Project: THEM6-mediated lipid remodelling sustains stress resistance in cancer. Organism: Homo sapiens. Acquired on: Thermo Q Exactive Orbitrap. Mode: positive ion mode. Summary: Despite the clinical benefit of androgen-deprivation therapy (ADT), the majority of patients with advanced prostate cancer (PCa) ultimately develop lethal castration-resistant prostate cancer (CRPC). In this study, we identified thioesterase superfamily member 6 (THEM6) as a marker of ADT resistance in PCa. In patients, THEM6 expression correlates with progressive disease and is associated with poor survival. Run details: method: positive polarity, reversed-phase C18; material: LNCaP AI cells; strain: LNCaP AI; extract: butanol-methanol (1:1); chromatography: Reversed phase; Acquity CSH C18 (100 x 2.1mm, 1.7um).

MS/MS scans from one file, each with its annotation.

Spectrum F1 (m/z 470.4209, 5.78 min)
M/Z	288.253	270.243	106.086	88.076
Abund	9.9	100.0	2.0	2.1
The ion is C28H56NO4+.
Peak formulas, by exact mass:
- 288.253 = C16H34NO3+ loss of C12H22O
- 270.243 = C16H32NO2+

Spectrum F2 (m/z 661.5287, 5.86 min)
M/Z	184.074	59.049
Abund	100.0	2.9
Level 3: SM 31:1;O2 | C36H73N2O6P | [M+H]+. Sum composition; the individual chains are not resolved.
Peak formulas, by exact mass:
- 184.074 = C5H15NO4P+

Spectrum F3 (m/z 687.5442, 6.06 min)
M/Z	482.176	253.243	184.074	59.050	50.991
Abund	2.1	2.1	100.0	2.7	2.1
Level 3: SM 33:2;O2 | C38H75N2O6P | [M+H]+. Only the total of carbons and double bonds is known.
Peak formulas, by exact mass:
- 184.074 = C5H15NO4P+

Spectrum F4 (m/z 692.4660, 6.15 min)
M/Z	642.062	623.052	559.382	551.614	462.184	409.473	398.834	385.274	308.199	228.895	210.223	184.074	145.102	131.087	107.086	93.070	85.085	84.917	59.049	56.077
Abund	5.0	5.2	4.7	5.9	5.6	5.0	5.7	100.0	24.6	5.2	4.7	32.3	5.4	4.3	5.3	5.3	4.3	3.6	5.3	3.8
The ion is C39H67NO7P+.
Peak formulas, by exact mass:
- 385.274 = C25H37O3+
- 308.199 = C14H31NO4P+
- 184.074 = C5H15NO4P+
- 145.102 = C11H13+
- 131.087 = C10H11+
- 107.086 = C8H11+
- 93.070 = C7H9+
- 59.049 = C3H7O+

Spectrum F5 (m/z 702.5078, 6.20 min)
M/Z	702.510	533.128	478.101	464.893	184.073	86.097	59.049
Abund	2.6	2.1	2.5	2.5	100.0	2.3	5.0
PC 30:2, C38H72NO8P, [M+H]+; phosphatidylcholine by its class-specific fragments.
Peak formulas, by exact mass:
- 702.510 = C38H73NO8P+ precursor
- 184.073 = C5H15NO4P+
- 59.049 = C3H7O+

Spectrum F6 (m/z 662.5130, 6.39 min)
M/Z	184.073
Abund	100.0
Ion C36H73NO7P+, likely [M+H]+ of C36H72NO7P; structure open.
Peak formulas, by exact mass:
- 184.073 = C5H15NO4P+

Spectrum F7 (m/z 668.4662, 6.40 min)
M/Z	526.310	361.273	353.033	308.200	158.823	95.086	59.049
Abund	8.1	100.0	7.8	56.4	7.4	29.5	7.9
The ion is C37H67NO7P+. Class: Glycerophospholipids.
Peak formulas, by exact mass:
- 361.273 = C23H37O3+
- 95.086 = C7H11+
- 59.049 = C3H7O+

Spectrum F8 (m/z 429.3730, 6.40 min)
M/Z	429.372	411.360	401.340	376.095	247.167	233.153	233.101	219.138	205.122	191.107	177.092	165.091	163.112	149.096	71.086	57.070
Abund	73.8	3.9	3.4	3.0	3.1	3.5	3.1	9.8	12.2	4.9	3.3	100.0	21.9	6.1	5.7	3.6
The ion is C29H49O2+. Class: Prenol lipids.
Peak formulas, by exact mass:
- 429.372 = C29H49O2+ precursor
- 219.138 = C14H19O2+
- 205.122 = C13H17O2+
- 191.107 = C12H15O2+
- 165.091 = C10H13O2+
- 163.112 = C11H15O+
- 149.096 = C10H13O+
- 71.086 = C5H11+

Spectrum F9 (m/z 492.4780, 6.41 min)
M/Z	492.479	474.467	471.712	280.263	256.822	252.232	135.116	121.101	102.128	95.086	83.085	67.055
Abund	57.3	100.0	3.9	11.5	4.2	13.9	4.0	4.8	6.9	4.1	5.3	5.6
Tentative composition C32H62NO2+.
Peak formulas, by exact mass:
- 492.479 = C32H62NO2+ precursor
- 474.467 = C32H60NO+ loss of H2O
- 280.263 = C18H34NO+
- 252.232 = C16H30NO+
- 121.101 = C9H13+
- 102.128 = C6H16N+
- 95.086 = C7H11+
- 83.085 = C6H11+
- 67.055 = C5H7+

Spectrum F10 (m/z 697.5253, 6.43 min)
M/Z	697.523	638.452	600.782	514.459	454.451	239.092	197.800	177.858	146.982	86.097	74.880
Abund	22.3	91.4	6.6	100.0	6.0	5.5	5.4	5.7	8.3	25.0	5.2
Lipid SM 32:1;O2 (C37H75N2O6P, [M+Na]+); chains and positions are not fixed.
Peak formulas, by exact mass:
- 697.523 = C37H75N2NaO6P+ precursor
- 638.452 = C34H66NNaO6P+ loss of C3H9N
- 514.459 = C32H61NNaO2+ loss of C5H14NO4P
- 146.982 = C2H5NaO4P+
- 86.097 = C5H12N+

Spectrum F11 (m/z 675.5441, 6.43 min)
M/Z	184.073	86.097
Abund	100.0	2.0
Ion C37H76N2O6P+, likely [M+H]+ of C37H75N2O6P; structure open.
Peak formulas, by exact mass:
- 184.073 = C5H15NO4P+

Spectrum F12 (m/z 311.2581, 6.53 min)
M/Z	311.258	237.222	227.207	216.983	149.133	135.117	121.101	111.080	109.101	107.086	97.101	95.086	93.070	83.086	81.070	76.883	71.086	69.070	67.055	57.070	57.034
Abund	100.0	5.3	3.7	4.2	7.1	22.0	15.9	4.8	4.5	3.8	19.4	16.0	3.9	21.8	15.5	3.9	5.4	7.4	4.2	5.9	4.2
The ion is C19H35O3+. Class: Glycerolipids. Possibly formed in the source.
Peak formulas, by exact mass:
- 311.258 = C19H35O3+ precursor
- 237.222 = C16H29O+ loss of C3H6O2
- 149.133 = C11H17+ loss of C8H18O3
- 135.117 = C10H15+ loss of C9H20O3
- 121.101 = C9H13+ loss of C10H22O3
- 111.080 = C7H11O+
- 109.101 = C8H13+
- 107.086 = C8H11+
- 97.101 = C7H13+
- 95.086 = C7H11+
- 93.070 = C7H9+
- 83.086 = C6H11+
- 81.070 = C6H9+
- 71.086 = C5H11+
- 69.070 = C5H9+
- 67.055 = C5H7+
- 57.070 = C4H9+
- 57.034 = C3H5O+

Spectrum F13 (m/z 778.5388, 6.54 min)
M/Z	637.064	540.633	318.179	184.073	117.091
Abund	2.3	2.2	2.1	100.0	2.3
Level 3: PC 36:6 | C44H76NO8P | [M+H]+.
Peak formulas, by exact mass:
- 184.073 = C5H15NO4P+

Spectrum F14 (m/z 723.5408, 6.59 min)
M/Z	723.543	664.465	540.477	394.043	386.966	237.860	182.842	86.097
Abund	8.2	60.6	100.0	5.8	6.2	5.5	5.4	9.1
Lipid SM 34:2;O2 (C39H77N2O6P, [M+Na]+); chains and positions are not fixed.
Peak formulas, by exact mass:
- 723.543 = C39H77N2NaO6P+ precursor
- 664.465 = C36H68NNaO6P+ loss of C3H9N
- 86.097 = C5H12N+

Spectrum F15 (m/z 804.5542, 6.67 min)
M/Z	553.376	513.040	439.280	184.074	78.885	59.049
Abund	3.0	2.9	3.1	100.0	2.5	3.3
phosphatidylcholine; PC 38:7; C46H78NO8P; [M+H]+. Only the total of carbons and double bonds is known.
Peak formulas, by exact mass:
- 184.074 = C5H15NO4P+

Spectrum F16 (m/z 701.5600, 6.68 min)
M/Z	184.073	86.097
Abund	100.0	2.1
Lipid SM 34:2;O2 (C39H77N2O6P, [M+H]+); chains and positions are not fixed.
Peak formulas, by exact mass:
- 184.073 = C5H15NO4P+

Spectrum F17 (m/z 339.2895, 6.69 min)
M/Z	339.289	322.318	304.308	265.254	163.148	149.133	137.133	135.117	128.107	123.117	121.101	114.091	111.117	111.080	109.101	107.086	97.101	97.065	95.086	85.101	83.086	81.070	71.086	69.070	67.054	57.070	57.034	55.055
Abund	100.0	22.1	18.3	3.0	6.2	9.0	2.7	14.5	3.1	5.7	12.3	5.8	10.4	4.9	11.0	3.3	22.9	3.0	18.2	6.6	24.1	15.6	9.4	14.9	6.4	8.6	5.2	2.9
Lipid MG 18:1 (C21H40O4, [M+H-H2O]+); chains and positions are not fixed.
Peak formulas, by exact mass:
- 339.289 = C21H39O3+ precursor
- 265.254 = C18H33O+ loss of C3H6O2
- 163.148 = C12H19+ loss of C9H20O3
- 149.133 = C11H17+ loss of C10H22O3
- 137.133 = C10H17+
- 135.117 = C10H15+
- 123.117 = C9H15+
- 121.101 = C9H13+
- 111.117 = C8H15+
- 111.080 = C7H11O+
- 109.101 = C8H13+
- 107.086 = C8H11+
- 97.101 = C7H13+
- 97.065 = C6H9O+
- 95.086 = C7H11+
- 85.101 = C6H13+
- 83.086 = C6H11+
- 81.070 = C6H9+
- 71.086 = C5H11+
- 69.070 = C5H9+
- 67.054 = C5H7+
- 57.070 = C4H9+
- 57.034 = C3H5O+
- 55.055 = C4H7+

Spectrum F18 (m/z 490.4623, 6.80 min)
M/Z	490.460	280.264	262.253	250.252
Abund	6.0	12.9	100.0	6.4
The ion is C32H60NO2+.
Peak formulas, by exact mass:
- 490.460 = C32H60NO2+ precursor
- 280.264 = C18H34NO+
- 262.253 = C18H32N+
- 250.252 = C17H32N+

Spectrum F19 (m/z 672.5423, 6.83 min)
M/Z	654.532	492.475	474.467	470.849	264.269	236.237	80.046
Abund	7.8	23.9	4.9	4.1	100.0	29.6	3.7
Level 3: HexCer 18:1;O2/14:0 | C38H73NO8 | [M+H]+.
Peak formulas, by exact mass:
- 654.532 = C38H72NO7+ loss of H2O
- 474.467 = C32H60NO+ loss of C6H14O7
- 264.269 = C18H34N+
- 236.237 = C16H30N+

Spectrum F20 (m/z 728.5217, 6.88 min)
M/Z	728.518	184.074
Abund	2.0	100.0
PC 32:3, C40H74NO8P, [M+H]+; phosphatidylcholine by its class-specific fragments. Sum composition; the individual chains are not resolved.
Peak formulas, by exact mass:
- 728.518 = C40H75NO8P+ precursor
- 184.074 = C5H15NO4P+
